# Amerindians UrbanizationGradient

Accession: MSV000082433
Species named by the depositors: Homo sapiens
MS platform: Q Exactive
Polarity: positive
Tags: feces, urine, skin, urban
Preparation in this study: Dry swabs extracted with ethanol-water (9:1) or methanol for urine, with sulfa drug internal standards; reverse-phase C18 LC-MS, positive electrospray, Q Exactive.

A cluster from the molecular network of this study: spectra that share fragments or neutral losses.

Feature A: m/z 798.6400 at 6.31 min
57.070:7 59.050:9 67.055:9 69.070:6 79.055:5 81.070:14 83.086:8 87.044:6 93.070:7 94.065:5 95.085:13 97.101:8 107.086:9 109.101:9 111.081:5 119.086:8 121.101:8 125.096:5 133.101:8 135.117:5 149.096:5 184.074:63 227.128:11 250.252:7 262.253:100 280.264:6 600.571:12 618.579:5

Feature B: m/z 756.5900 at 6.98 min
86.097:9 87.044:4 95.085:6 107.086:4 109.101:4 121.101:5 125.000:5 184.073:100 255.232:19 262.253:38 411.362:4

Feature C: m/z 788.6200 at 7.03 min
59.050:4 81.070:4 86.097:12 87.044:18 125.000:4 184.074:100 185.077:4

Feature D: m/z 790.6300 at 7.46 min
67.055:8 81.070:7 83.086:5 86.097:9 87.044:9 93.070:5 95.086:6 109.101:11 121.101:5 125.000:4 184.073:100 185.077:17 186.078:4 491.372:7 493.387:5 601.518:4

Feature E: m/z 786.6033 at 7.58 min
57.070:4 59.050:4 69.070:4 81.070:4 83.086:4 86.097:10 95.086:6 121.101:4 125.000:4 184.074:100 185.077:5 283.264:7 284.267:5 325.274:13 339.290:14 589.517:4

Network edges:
D - C: 2.010 (+H2)
C - E: 2.017 (+H2)
C - B: 32.030 (+CH4O)
A - B: 42.050 (+C3H6)

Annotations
C: Level 3: PC 36:1 | C44H86NO8P | [M+H]+.
D: Level 3: PC 36:0 | C44H88NO8P | [M+H]+.
E: [M+H]+ of PC 36:2, C44H84NO8P (rule-based lipid annotation).
B: Ion formula probably C43H83NO7P+.
A: [M+H]+ of PC O-38:3, C46H88NO7P (rule-based lipid annotation).
